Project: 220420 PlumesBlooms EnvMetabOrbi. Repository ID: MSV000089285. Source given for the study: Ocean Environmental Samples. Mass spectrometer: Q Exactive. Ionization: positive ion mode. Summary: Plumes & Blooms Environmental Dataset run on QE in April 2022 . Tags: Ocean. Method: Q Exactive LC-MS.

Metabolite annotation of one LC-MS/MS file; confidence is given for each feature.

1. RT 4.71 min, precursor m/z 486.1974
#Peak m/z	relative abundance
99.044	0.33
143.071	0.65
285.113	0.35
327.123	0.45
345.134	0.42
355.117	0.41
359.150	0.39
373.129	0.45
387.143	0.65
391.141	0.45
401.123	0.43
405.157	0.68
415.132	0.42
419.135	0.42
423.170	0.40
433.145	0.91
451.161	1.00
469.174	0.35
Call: The ion is C22H32NO11+.
Annotated peaks: 451.161 C22H27O10+ loss of H2O + NH3; 401.123 C21H21O8+ loss of CH11NO3; 387.143 C21H23O7+ loss of CH9NO4; 373.129 C20H21O7+; 359.150 C20H23O6+; 355.117 C20H19O6+; 345.134 C19H21O6+; 327.123 C19H19O5+; 143.071 C7H11O3+; 99.044 C5H7O2+

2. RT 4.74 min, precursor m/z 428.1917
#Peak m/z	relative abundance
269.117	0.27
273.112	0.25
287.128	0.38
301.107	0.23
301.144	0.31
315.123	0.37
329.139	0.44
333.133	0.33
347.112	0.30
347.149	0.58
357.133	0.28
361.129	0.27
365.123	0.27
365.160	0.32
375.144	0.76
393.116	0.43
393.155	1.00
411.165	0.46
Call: Likely formula C20H26O9 ([M+NH4]+, ion C20H30NO9+).
Annotated peaks: 411.165 C20H27O9+ loss of NH3; 393.155 C20H25O8+ loss of H2O + NH3; 375.144 C20H23O7+ loss of 2 H2O + NH3; 365.160 C19H25O7+ loss of CH5NO2; 365.123 C18H21O8+ loss of C2H9NO; 361.129 C19H21O7+ loss of CH9NO2; 357.133 C20H21O6+ loss of H9NO3; 347.149 C19H23O6+ loss of CH7NO3; 347.112 C18H19O7+ loss of C2H11NO2; 333.133 C18H21O6+ loss of C2H9NO3; 329.139 C19H21O5+ loss of CH9NO4; 315.123 C18H19O5+; 301.144 C18H21O4+; 301.107 C17H17O5+; 287.128 C17H19O4+; 269.117 C17H17O3+

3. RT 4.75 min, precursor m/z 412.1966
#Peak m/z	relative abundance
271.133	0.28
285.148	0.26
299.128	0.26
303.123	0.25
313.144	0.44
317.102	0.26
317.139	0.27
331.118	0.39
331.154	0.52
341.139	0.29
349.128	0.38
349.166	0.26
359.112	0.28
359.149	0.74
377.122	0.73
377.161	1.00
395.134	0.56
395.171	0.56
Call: Likely formula C20H26O8 ([M+NH4]+, ion C20H30NO8+).
Annotated peaks: 395.171 C20H27O8+ loss of NH3; 377.161 C20H25O7+ loss of H2O + NH3; 359.149 C20H23O6+ loss of 2 H2O + NH3; 349.166 C19H25O6+ loss of CH5NO2; 349.128 C18H21O7+ loss of C2H9NO; 341.139 C20H21O5+ loss of H9NO3; 331.154 C19H23O5+ loss of CH7NO3; 331.118 C18H19O6+ loss of C2H11NO2; 317.139 C18H21O5+ loss of C2H9NO3; 317.102 C17H17O6+ loss of C3H13NO2; 313.144 C19H21O4+ loss of CH9NO4; 303.123 C17H19O5+; 299.128 C18H19O4+; 285.148 C18H21O3+; 271.133 C17H19O3+
